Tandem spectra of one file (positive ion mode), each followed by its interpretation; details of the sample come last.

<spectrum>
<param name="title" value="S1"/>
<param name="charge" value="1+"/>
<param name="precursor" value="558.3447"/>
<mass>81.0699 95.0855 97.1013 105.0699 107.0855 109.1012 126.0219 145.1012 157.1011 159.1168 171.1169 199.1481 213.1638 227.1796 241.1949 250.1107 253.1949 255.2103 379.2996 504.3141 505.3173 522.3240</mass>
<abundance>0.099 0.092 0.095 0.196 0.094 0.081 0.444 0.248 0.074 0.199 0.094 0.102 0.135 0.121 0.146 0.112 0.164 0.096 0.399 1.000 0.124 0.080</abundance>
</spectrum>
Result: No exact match. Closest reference: a known compound, CC(CCCNCCS(=O)(=O)O)C1CCC2C3C(O)CC4CC(O)CCC4(C)C3CC(O)C12C ([M+H]+ 502.3197), shifted by +56.0262 (+C3H4O). (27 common, 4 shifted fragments) Ion C29H52NO7S+, neutral C29H51NO7S. Treat the relationship as a lead only. tR 198 s.
Peaks:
- 522.3240 = C29H48NO5S+ (loss of 2 H2O)
- 504.3141 = C29H46NO4S+ (loss of 3 H2O)
- 379.2996 = C27H39O+
- 253.1949 = C19H25+
- 250.1107 = C10H20NO4S+
- 227.1796 = C17H23+
- 213.1638 = C16H21+
- 199.1481 = C15H19+
- 171.1169 = C13H15+
- 159.1168 = C12H15+
- 157.1011 = C12H13+
- 145.1012 = C11H13+
- 126.0219 = C2H8NO3S+
- 109.1012 = C8H13+
- 107.0855 = C8H11+
- 105.0699 = C8H9+
- 95.0855 = C7H11+
- 81.0699 = C6H9+

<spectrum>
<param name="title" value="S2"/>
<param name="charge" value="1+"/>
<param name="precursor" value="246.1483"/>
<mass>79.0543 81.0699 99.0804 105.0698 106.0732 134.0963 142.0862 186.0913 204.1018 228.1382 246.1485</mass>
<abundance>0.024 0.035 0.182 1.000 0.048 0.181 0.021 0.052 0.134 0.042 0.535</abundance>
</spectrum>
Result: Composition C15H20NO2+; not identified further. tR 199 s.
Peaks:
- 246.1485 = C15H20NO2+ precursor
- 228.1382 = C15H18NO+ (loss of H2O)
- 204.1018 = C12H14NO2+ (loss of C3H6)
- 186.0913 = C12H12NO+ (loss of C3H8O)
- 134.0963 = C9H12N+
- 105.0698 = C8H9+
- 99.0804 = C6H11O+

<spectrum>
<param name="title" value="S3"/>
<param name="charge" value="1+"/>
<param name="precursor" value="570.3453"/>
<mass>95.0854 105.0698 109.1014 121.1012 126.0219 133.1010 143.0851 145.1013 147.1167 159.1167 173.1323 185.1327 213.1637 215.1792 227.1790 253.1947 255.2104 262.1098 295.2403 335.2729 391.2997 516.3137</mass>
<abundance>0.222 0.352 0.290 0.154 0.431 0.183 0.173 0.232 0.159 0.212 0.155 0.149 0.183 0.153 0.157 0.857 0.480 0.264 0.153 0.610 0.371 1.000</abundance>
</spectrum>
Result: C30H52NO7S+; most likely C30H51NO7S as [M+H]+. No structure assigned. Likely class: Steroids and steroid derivatives. tR 201 s.
Peaks:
- 516.3137 = C30H46NO4S+ (loss of 3 H2O)
- 391.2997 = C28H39O+
- 262.1098 = C11H20NO4S+
- 255.2104 = C19H27+
- 253.1947 = C19H25+
- 227.1790 = C17H23+
- 215.1792 = C16H23+
- 213.1637 = C16H21+
- 185.1327 = C14H17+
- 173.1323 = C13H17+
- 159.1167 = C12H15+
- 147.1167 = C11H15+
- 145.1013 = C11H13+
- 143.0851 = C11H11+
- 133.1010 = C10H13+
- 126.0219 = C2H8NO3S+
- 121.1012 = C9H13+
- 109.1014 = C8H13+
- 105.0698 = C8H9+
- 95.0854 = C7H11+

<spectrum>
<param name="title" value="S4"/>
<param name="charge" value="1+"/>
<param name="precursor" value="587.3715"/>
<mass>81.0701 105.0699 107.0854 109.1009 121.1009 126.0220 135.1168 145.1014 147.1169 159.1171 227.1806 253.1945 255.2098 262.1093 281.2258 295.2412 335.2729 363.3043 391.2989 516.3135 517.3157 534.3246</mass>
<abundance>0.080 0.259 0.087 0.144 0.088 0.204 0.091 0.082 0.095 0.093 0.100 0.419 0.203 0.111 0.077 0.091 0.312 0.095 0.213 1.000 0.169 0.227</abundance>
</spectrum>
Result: C30H55N2O7S+; most likely C30H51NO7S as [M+NH4]+. No structure assigned. Likely class: Steroids and steroid derivatives. tR 201 s.
Peaks:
- 534.3246 = C30H48NO5S+ (loss of 2 H2O + NH3)
- 516.3135 = C30H46NO4S+ (loss of H9NO3)
- 335.2729 = C17H39N2O2S+
- 295.2412 = C22H31+
- 281.2258 = C21H29+
- 262.1093 = C17H14N2O+•
- 255.2098 = C19H27+
- 253.1945 = C19H25+
- 159.1171 = C12H15+
- 147.1169 = C11H15+
- 145.1014 = C11H13+
- 135.1168 = C10H15+
- 126.0220 = C2H8NO3S+
- 121.1009 = C9H13+
- 109.1009 = C8H13+
- 107.0854 = C8H11+
- 105.0699 = C8H9+
- 81.0701 = C6H9+

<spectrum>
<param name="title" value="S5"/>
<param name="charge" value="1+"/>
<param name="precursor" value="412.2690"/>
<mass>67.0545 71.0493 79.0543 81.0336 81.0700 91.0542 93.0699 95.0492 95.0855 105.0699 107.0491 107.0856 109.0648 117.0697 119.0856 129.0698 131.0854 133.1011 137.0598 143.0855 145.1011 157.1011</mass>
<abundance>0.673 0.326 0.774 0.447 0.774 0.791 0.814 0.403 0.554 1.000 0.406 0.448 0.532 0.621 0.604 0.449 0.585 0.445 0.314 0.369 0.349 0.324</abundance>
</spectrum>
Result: C22H38NO6+; most likely C22H34O6 as [M+NH4]+. No structure assigned. tR 202 s.
Peaks:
- 157.1011 = C12H13+
- 145.1011 = C11H13+
- 143.0855 = C11H11+
- 137.0598 = C8H9O2+
- 133.1011 = C10H13+
- 131.0854 = C10H11+
- 129.0698 = C10H9+
- 119.0856 = C9H11+
- 117.0697 = C9H9+
- 109.0648 = C7H9O+
- 107.0856 = C8H11+
- 107.0491 = C7H7O+
- 105.0699 = C8H9+
- 95.0855 = C7H11+
- 95.0492 = C6H7O+
- 93.0699 = C7H9+
- 91.0542 = C7H7+
- 81.0700 = C6H9+
- 81.0336 = C5H5O+
- 79.0543 = C6H7+
- 71.0493 = C4H7O+
- 67.0545 = C5H7+

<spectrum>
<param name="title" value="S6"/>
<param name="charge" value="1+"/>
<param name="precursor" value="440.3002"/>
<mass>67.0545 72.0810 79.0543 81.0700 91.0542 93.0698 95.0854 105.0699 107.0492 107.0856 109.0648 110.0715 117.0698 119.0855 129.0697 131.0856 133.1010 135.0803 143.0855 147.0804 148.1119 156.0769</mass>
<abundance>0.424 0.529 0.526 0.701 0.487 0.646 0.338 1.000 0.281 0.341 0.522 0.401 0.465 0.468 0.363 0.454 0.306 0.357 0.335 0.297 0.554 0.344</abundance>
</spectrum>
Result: Composition C24H42NO6+; not identified further. tR 203 s.
Peaks:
- 147.0804 = C10H11O+
- 143.0855 = C11H11+
- 135.0803 = C9H11O+
- 133.1010 = C10H13+
- 131.0856 = C10H11+
- 129.0697 = C10H9+
- 119.0855 = C9H11+
- 117.0698 = C9H9+
- 109.0648 = C7H9O+
- 107.0856 = C8H11+
- 107.0492 = C7H7O+
- 105.0699 = C8H9+
- 95.0854 = C7H11+
- 93.0698 = C7H9+
- 91.0542 = C7H7+
- 81.0700 = C6H9+
- 79.0543 = C6H7+
- 67.0545 = C5H7+

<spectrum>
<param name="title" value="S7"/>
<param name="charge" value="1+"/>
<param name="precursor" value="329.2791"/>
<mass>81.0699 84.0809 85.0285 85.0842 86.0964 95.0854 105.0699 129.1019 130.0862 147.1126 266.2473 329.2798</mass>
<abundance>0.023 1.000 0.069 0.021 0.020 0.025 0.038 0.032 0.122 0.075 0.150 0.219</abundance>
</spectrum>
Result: C18H36N2O3, [M+H]+: Lauroyl Lysine or an isomer (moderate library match). CCCCCCCCCCCC(=O)NCCCCC(N)C(=O)O Alternative with the same formula: Lys-C12:0. tR 204 s.
Peaks:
- 329.2798 = C18H37N2O3+ precursor
- 266.2473 = C17H32NO+ (loss of CH5NO2)
- 147.1126 = C6H15N2O2+
- 130.0862 = C6H12NO2+
- 129.1019 = C6H13N2O+
- 84.0809 = C5H10N+

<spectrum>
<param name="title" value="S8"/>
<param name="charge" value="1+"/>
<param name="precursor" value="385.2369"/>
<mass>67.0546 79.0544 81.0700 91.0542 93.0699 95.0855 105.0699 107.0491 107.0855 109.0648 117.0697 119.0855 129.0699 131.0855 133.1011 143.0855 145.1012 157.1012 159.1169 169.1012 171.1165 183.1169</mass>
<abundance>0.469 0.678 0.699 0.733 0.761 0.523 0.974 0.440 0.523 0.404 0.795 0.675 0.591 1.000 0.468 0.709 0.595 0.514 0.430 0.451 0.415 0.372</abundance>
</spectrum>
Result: Composition C24H33O4+; not identified further. tR 204 s.
Peaks:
- 183.1169 = C14H15+
- 171.1165 = C13H15+
- 169.1012 = C13H13+
- 159.1169 = C12H15+
- 157.1012 = C12H13+
- 145.1012 = C11H13+
- 143.0855 = C11H11+
- 133.1011 = C10H13+
- 131.0855 = C10H11+
- 129.0699 = C10H9+
- 119.0855 = C9H11+
- 117.0697 = C9H9+
- 109.0648 = C7H9O+
- 107.0855 = C8H11+
- 107.0491 = C7H7O+
- 105.0699 = C8H9+
- 95.0855 = C7H11+
- 93.0699 = C7H9+
- 91.0542 = C7H7+
- 81.0700 = C6H9+
- 79.0544 = C6H7+
- 67.0546 = C5H7+

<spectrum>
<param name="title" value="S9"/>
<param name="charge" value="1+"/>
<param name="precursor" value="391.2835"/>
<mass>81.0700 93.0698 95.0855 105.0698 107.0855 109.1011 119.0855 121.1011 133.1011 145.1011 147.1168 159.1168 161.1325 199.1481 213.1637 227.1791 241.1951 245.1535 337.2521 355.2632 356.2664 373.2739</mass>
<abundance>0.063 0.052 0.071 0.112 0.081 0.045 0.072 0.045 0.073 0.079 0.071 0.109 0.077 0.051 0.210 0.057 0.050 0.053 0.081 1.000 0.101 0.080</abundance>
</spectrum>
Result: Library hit: cholic acid; C24H40O5; [M+H-H2O]+; CC(CCC(=O)O)C1CCC2C3C(O)CC4CC(O)CCC4(C)C3CC(O)C12C. The spectrum does not separate it from 1beta,3alpha,7alpha-Trihydroxy-5beta-cholan-24-oic Acid (CC(CCC(=O)O)C1CCC2C3C(O)CC4CC(O)CC(O)C4(C)C3CCC12C). Belongs to Lipids and lipid-like molecules / Steroids and steroid derivatives. tR 206 s.
Peaks:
- 355.2632 = C24H35O2+ (loss of 2 H2O)
- 337.2521 = C24H33O+ (loss of 3 H2O)
- 245.1535 = C16H21O2+
- 241.1951 = C18H25+
- 227.1791 = C17H23+
- 213.1637 = C16H21+
- 199.1481 = C15H19+
- 161.1325 = C12H17+
- 159.1168 = C12H15+
- 147.1168 = C11H15+
- 145.1011 = C11H13+
- 133.1011 = C10H13+
- 121.1011 = C9H13+
- 119.0855 = C9H11+
- 109.1011 = C8H13+
- 107.0855 = C8H11+
- 105.0698 = C8H9+
- 95.0855 = C7H11+

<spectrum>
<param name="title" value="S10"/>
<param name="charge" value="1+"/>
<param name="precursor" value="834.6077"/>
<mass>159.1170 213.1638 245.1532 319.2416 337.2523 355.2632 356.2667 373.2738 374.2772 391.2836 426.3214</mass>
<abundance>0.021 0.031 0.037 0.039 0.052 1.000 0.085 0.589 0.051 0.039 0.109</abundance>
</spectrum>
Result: Composition C48H84NO10+; not identified further. tR 207 s.
Peaks:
- 426.3214 = C24H44NO5+
- 373.2738 = C24H37O3+
- 355.2632 = C24H35O2+
- 337.2523 = C24H33O+

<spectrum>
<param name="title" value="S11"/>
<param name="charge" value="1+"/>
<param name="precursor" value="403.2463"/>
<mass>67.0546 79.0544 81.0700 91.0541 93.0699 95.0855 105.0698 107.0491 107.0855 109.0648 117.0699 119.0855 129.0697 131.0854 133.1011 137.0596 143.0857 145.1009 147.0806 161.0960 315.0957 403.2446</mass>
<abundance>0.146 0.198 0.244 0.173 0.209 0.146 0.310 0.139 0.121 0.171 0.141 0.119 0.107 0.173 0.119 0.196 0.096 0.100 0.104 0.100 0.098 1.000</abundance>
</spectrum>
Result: Formula C24H34O5, ion [M+H]+. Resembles Gamabufotalin (CC12CCC(O)CC1CCC1C2C(O)CC2(C)C(c3ccc(=O)oc3)CCC12O) but not peak for peak; possibly an isomer. Class: Lipids and lipid-like molecules > Steroids and steroid derivatives. tR 207 s.
Peaks:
- 403.2446 = C24H35O5+ precursor
- 161.0960 = C11H13O+
- 147.0806 = C10H11O+
- 145.1009 = C11H13+
- 143.0857 = C11H11+
- 133.1011 = C10H13+
- 131.0854 = C10H11+
- 119.0855 = C9H11+
- 117.0699 = C9H9+
- 107.0855 = C8H11+
- 105.0698 = C8H9+
- 95.0855 = C7H11+
- 93.0699 = C7H9+
- 91.0541 = C7H7+
- 81.0700 = C6H9+
- 79.0544 = C6H7+
- 67.0546 = C5H7+

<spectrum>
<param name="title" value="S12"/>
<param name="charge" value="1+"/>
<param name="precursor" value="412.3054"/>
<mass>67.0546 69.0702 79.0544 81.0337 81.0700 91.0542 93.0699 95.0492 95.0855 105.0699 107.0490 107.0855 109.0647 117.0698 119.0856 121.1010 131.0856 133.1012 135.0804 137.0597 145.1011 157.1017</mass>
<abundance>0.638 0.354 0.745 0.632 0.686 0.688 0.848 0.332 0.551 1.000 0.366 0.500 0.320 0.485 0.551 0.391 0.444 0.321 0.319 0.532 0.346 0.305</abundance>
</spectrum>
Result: Composition C23H42NO5+; not identified further. tR 212 s.
Peaks:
- 157.1017 = C12H13+
- 145.1011 = C11H13+
- 137.0597 = C8H9O2+
- 135.0804 = C9H11O+
- 133.1012 = C10H13+
- 131.0856 = C10H11+
- 121.1010 = C9H13+
- 119.0856 = C9H11+
- 117.0698 = C9H9+
- 109.0647 = C7H9O+
- 107.0855 = C8H11+
- 107.0490 = C7H7O+
- 105.0699 = C8H9+
- 95.0855 = C7H11+
- 95.0492 = C6H7O+
- 93.0699 = C7H9+
- 91.0542 = C7H7+
- 81.0700 = C6H9+
- 81.0337 = C5H5O+
- 79.0544 = C6H7+
- 69.0702 = C5H9+
- 67.0546 = C5H7+

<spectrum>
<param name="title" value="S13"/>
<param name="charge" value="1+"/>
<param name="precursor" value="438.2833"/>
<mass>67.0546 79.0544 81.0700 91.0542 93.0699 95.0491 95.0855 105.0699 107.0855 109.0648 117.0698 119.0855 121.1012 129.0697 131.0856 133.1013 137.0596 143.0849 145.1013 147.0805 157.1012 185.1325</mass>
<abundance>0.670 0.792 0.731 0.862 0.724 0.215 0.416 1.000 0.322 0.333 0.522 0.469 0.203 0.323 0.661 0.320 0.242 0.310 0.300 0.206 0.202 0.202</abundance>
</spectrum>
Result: Composition C24H40NO6+; not identified further. tR 212 s.
Peaks:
- 185.1325 = C14H17+
- 157.1012 = C12H13+
- 147.0805 = C10H11O+
- 145.1013 = C11H13+
- 143.0849 = C11H11+
- 137.0596 = C8H9O2+
- 133.1013 = C10H13+
- 131.0856 = C10H11+
- 129.0697 = C10H9+
- 121.1012 = C9H13+
- 119.0855 = C9H11+
- 117.0698 = C9H9+
- 109.0648 = C7H9O+
- 107.0855 = C8H11+
- 105.0699 = C8H9+
- 95.0855 = C7H11+
- 95.0491 = C6H7O+
- 93.0699 = C7H9+
- 91.0542 = C7H7+
- 81.0700 = C6H9+
- 79.0544 = C6H7+
- 67.0546 = C5H7+

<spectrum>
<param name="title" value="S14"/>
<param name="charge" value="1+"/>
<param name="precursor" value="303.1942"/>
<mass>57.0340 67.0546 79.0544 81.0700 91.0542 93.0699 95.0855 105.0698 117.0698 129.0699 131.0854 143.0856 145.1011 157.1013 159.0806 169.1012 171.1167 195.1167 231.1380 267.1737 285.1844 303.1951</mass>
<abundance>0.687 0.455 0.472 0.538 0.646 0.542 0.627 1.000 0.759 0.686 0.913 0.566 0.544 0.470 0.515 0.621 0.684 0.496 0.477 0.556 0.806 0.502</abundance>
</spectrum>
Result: Level 3: related to the [M+H-H2O]+ ion of PGB1, CCCCCC(O)C=CC1=C(CCCCCCC(=O)O)C(=O)CC1, with -CH4 (-16.0313 Da). 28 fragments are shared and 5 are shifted. That gives C19H27O3+. Treat the relationship as a lead only. tR 213 s.
Peaks:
- 303.1951 = C19H27O3+ precursor
- 285.1844 = C19H25O2+ (loss of H2O)
- 267.1737 = C19H23O+ (loss of 2 H2O)
- 171.1167 = C13H15+
- 169.1012 = C13H13+
- 159.0806 = C11H11O+
- 157.1013 = C12H13+
- 145.1011 = C11H13+
- 143.0856 = C11H11+
- 131.0854 = C10H11+
- 129.0699 = C10H9+
- 117.0698 = C9H9+
- 105.0698 = C8H9+
- 95.0855 = C7H11+
- 93.0699 = C7H9+
- 91.0542 = C7H7+
- 81.0700 = C6H9+
- 79.0544 = C6H7+
- 67.0546 = C5H7+

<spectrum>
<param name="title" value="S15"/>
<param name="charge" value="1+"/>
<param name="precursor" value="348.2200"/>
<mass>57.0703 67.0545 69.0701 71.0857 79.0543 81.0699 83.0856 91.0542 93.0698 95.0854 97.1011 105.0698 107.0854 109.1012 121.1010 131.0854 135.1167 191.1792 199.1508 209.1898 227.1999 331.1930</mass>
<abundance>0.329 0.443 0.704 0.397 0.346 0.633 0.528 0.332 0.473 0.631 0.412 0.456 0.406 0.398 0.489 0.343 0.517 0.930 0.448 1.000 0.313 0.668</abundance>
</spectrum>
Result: Composition C17H34NO4S+; not identified further. tR 214 s.
Peaks:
- 331.1930 = C17H31O4S+ (loss of NH3)
- 227.1999 = C14H27O2+
- 209.1898 = C14H25O+
- 199.1508 = C12H23S+
- 191.1792 = C14H23+
- 135.1167 = C10H15+
- 131.0854 = C10H11+
- 121.1010 = C9H13+
- 109.1012 = C8H13+
- 107.0854 = C8H11+
- 105.0698 = C8H9+
- 97.1011 = C7H13+
- 95.0854 = C7H11+
- 93.0698 = C7H9+
- 91.0542 = C7H7+
- 83.0856 = C6H11+
- 81.0699 = C6H9+
- 79.0543 = C6H7+
- 71.0857 = C5H11+
- 69.0701 = C5H9+
- 67.0545 = C5H7+
- 57.0703 = C4H9+

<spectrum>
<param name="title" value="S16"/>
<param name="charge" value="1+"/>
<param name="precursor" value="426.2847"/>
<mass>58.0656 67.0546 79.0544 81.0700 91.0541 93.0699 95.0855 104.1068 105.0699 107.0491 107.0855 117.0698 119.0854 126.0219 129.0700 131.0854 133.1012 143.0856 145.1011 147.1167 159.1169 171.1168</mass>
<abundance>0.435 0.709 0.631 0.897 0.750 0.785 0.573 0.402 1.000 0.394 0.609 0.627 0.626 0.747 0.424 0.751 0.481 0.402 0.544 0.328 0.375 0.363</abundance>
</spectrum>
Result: Composition C23H40NO6+; not identified further. tR 215 s.
Peaks:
- 171.1168 = C13H15+
- 159.1169 = C12H15+
- 147.1167 = C11H15+
- 145.1011 = C11H13+
- 143.0856 = C11H11+
- 133.1012 = C10H13+
- 131.0854 = C10H11+
- 129.0700 = C10H9+
- 119.0854 = C9H11+
- 117.0698 = C9H9+
- 107.0855 = C8H11+
- 107.0491 = C7H7O+
- 105.0699 = C8H9+
- 95.0855 = C7H11+
- 93.0699 = C7H9+
- 91.0541 = C7H7+
- 81.0700 = C6H9+
- 79.0544 = C6H7+
- 67.0546 = C5H7+

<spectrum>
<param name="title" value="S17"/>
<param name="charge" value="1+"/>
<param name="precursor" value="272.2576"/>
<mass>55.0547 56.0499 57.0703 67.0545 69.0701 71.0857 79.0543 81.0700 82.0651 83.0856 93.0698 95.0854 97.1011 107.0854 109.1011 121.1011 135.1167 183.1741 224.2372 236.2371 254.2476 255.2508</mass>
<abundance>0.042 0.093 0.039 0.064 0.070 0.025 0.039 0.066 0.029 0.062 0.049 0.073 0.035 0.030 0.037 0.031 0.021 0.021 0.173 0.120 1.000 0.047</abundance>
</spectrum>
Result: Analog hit: SPB 17:1;O2 | [M+H]+ | delta -14.0157 | -CH2. (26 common, 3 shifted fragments) Likely C16H33NO2, observed as [M+H]+. Likely change: one CH2 fewer (demethylated form or lower homolog). The link is tentative. tR 217 s.
Peaks:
- 254.2476 = C16H32NO+ (loss of H2O)
- 236.2371 = C16H30N+ (loss of 2 H2O)
- 224.2372 = C15H30N+ (loss of CH4O2)
- 135.1167 = C10H15+
- 121.1011 = C9H13+
- 109.1011 = C8H13+
- 107.0854 = C8H11+
- 97.1011 = C7H13+
- 95.0854 = C7H11+
- 93.0698 = C7H9+
- 83.0856 = C6H11+
- 82.0651 = C5H8N+
- 81.0700 = C6H9+
- 79.0543 = C6H7+
- 71.0857 = C5H11+
- 69.0701 = C5H9+
- 67.0545 = C5H7+
- 57.0703 = C4H9+
- 56.0499 = C3H6N+
- 55.0547 = C4H7+

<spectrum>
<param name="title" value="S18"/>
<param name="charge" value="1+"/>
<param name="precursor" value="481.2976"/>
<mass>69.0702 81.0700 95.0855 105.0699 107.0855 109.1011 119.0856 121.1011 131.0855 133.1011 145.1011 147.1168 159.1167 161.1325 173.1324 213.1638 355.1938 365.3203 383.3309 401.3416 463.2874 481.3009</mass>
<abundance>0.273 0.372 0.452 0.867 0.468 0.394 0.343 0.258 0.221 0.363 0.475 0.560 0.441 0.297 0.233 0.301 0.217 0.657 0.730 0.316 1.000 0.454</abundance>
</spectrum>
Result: Formula only (level 4): ion C27H45O5S+; adduct uncertain. tR 219 s.
Peaks:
- 481.3009 = C27H45O5S+ precursor
- 463.2874 = C27H43O4S+ (loss of H2O)
- 401.3416 = C27H45O2+ (loss of SO3)
- 383.3309 = C27H43O+ (loss of H2O4S)
- 355.1938 = C19H31O4S+
- 213.1638 = C16H21+
- 173.1324 = C13H17+
- 161.1325 = C12H17+
- 159.1167 = C12H15+
- 147.1168 = C11H15+
- 145.1011 = C11H13+
- 133.1011 = C10H13+
- 131.0855 = C10H11+
- 121.1011 = C9H13+
- 119.0856 = C9H11+
- 109.1011 = C8H13+
- 107.0855 = C8H11+
- 105.0699 = C8H9+
- 95.0855 = C7H11+
- 81.0700 = C6H9+
- 69.0702 = C5H9+

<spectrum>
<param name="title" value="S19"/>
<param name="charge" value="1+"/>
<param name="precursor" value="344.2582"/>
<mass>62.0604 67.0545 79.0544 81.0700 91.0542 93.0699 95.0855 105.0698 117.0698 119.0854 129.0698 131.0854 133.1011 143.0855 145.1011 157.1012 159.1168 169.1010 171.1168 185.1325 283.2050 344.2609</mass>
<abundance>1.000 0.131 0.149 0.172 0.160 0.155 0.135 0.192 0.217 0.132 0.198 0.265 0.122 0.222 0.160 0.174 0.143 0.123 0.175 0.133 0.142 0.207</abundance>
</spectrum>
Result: N-acylethanolamine; NAE 20:6; C22H33NO2; [M+H]+. Double-bond position and branching are not determined. tR 220 s.
Peaks:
- 344.2609 = C22H34NO2+ precursor
- 283.2050 = C20H27O+ (loss of C2H7NO)
- 185.1325 = C14H17+
- 171.1168 = C13H15+
- 169.1010 = C13H13+
- 159.1168 = C12H15+
- 157.1012 = C12H13+
- 145.1011 = C11H13+
- 143.0855 = C11H11+
- 133.1011 = C10H13+
- 131.0854 = C10H11+
- 129.0698 = C10H9+
- 119.0854 = C9H11+
- 117.0698 = C9H9+
- 105.0698 = C8H9+
- 95.0855 = C7H11+
- 93.0699 = C7H9+
- 91.0542 = C7H7+
- 81.0700 = C6H9+
- 79.0544 = C6H7+
- 67.0545 = C5H7+
- 62.0604 = C2H8NO+

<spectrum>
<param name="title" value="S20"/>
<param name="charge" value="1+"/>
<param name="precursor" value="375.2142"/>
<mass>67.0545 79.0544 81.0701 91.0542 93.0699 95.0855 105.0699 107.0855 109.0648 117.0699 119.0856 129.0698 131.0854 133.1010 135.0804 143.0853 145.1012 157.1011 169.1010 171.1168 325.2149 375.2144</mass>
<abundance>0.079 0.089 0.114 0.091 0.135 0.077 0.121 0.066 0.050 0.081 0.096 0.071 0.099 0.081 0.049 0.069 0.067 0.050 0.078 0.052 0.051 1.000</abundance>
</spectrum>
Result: Composition C22H31O5+; not identified further. tR 221 s.
Peaks:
- 375.2144 = C22H31O5+ precursor
- 171.1168 = C13H15+
- 169.1010 = C13H13+
- 157.1011 = C12H13+
- 145.1012 = C11H13+
- 143.0853 = C11H11+
- 135.0804 = C9H11O+
- 133.1010 = C10H13+
- 131.0854 = C10H11+
- 129.0698 = C10H9+
- 119.0856 = C9H11+
- 117.0699 = C9H9+
- 109.0648 = C7H9O+
- 107.0855 = C8H11+
- 105.0699 = C8H9+
- 95.0855 = C7H11+
- 93.0699 = C7H9+
- 91.0542 = C7H7+
- 81.0701 = C6H9+
- 79.0544 = C6H7+
- 67.0545 = C5H7+

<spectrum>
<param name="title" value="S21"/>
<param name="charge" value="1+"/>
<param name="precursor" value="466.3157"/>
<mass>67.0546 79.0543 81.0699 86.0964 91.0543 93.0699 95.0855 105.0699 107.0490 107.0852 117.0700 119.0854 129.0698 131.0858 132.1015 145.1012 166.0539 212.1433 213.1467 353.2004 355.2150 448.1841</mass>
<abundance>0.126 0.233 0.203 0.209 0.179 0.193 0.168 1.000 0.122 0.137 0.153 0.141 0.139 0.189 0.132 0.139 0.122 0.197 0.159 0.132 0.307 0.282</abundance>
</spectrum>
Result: Composition C26H44NO6+; not identified further. tR 221 s.
Peaks:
- 212.1433 = C15H18N+
- 145.1012 = C11H13+
- 132.1015 = C6H14NO2+
- 131.0858 = C10H11+
- 129.0698 = C10H9+
- 119.0854 = C9H11+
- 117.0700 = C9H9+
- 107.0852 = C8H11+
- 107.0490 = C7H7O+
- 105.0699 = C8H9+
- 95.0855 = C7H11+
- 93.0699 = C7H9+
- 91.0543 = C7H7+
- 86.0964 = C5H12N+
- 81.0699 = C6H9+
- 79.0543 = C6H7+
- 67.0546 = C5H7+

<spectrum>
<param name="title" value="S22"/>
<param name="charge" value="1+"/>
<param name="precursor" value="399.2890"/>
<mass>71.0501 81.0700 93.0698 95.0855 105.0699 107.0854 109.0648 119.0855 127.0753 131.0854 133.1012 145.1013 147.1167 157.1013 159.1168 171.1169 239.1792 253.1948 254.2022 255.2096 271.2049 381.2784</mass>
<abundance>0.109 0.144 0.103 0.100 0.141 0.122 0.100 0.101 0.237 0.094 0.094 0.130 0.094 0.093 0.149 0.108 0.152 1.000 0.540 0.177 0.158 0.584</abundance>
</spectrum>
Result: C26H39O3+; most likely C26H42O5 as [M+H-2H2O]+. No structure assigned. Likely class: Steroids and steroid derivatives. tR 224 s.
Peaks:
- 381.2784 = C26H37O2+ (loss of H2O)
- 271.2049 = C19H27O+
- 255.2096 = C19H27+
- 254.2022 = C19H26+•
- 253.1948 = C19H25+
- 239.1792 = C18H23+
- 171.1169 = C13H15+
- 159.1168 = C12H15+
- 157.1013 = C12H13+
- 147.1167 = C11H15+
- 145.1013 = C11H13+
- 133.1012 = C10H13+
- 131.0854 = C10H11+
- 127.0753 = C7H11O2+
- 119.0855 = C9H11+
- 109.0648 = C7H9O+
- 107.0854 = C8H11+
- 105.0699 = C8H9+
- 95.0855 = C7H11+
- 93.0698 = C7H9+
- 81.0700 = C6H9+
- 71.0501 = C4H7O+

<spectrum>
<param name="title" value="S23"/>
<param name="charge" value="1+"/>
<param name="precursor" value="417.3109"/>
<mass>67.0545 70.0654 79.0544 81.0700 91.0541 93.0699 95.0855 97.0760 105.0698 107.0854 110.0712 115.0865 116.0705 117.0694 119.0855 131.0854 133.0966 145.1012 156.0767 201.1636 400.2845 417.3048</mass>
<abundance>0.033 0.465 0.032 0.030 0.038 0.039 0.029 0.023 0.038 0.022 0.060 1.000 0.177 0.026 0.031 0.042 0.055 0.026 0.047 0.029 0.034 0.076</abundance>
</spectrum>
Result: C25H41N2O3+; most likely C25H40N2O3 as [M+H]+. No structure assigned. Likely class: Carboxylic acids and derivatives. tR 226 s.
Peaks:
- 133.0966 = C5H13N2O2+
- 131.0854 = C10H11+
- 116.0705 = C5H10NO2+
- 115.0865 = C5H11N2O+
- 70.0654 = C4H8N+

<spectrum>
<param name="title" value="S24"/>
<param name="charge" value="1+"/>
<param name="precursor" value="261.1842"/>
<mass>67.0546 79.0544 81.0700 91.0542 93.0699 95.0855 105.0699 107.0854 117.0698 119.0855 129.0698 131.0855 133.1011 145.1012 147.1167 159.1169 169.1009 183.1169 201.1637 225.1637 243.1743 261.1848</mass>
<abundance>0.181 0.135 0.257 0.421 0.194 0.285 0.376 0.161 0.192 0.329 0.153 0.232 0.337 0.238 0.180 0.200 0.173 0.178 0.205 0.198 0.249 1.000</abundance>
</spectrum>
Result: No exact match. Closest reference: FA 20:4;O ([M+H-H2O]+ 303.2319), shifted by -42.0470 (-C3H6). (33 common, 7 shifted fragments) Ion formula C17H25O2+. tR 226 s.
Peaks:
- 261.1848 = C17H25O2+ precursor
- 243.1743 = C17H23O+ (loss of H2O)
- 225.1637 = C17H21+ (loss of 2 H2O)
- 201.1637 = C15H21+ (loss of C2H4O2)
- 183.1169 = C14H15+ (loss of C3H10O2)
- 159.1169 = C12H15+
- 147.1167 = C11H15+
- 145.1012 = C11H13+
- 133.1011 = C10H13+
- 131.0855 = C10H11+
- 129.0698 = C10H9+
- 119.0855 = C9H11+
- 117.0698 = C9H9+
- 107.0854 = C8H11+
- 105.0699 = C8H9+
- 95.0855 = C7H11+
- 93.0699 = C7H9+
- 91.0542 = C7H7+
- 81.0700 = C6H9+
- 79.0544 = C6H7+
- 67.0546 = C5H7+

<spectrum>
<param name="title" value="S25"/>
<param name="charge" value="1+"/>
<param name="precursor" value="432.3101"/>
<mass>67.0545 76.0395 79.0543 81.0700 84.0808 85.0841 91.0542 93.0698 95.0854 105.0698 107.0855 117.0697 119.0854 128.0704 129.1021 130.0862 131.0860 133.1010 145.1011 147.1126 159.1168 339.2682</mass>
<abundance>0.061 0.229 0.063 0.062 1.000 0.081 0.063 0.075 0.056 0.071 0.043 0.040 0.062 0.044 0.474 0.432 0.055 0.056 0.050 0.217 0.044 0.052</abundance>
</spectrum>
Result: C26H42NO4+; most likely C26H41NO4 as [M+H]+. No structure assigned. tR 227 s.
Peaks:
- 339.2682 = C24H35O+ (loss of C2H7NO3)
- 159.1168 = C12H15+
- 145.1011 = C11H13+
- 133.1010 = C10H13+
- 131.0860 = C10H11+
- 130.0862 = C6H12NO2+
- 128.0704 = C6H10NO2+
- 119.0854 = C9H11+
- 107.0855 = C8H11+
- 105.0698 = C8H9+
- 95.0854 = C7H11+
- 93.0698 = C7H9+
- 91.0542 = C7H7+
- 84.0808 = C5H10N+
- 81.0700 = C6H9+
- 79.0543 = C6H7+
- 76.0395 = C2H6NO2+
- 67.0545 = C5H7+

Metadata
Source given for the study: environmental samples
Mass spectrometer: Q Exactive
Preparation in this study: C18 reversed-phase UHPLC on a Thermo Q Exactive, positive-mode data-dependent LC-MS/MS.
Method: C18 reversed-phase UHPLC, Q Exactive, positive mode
Dataset: EMP 500 Metabolomics
Keywords: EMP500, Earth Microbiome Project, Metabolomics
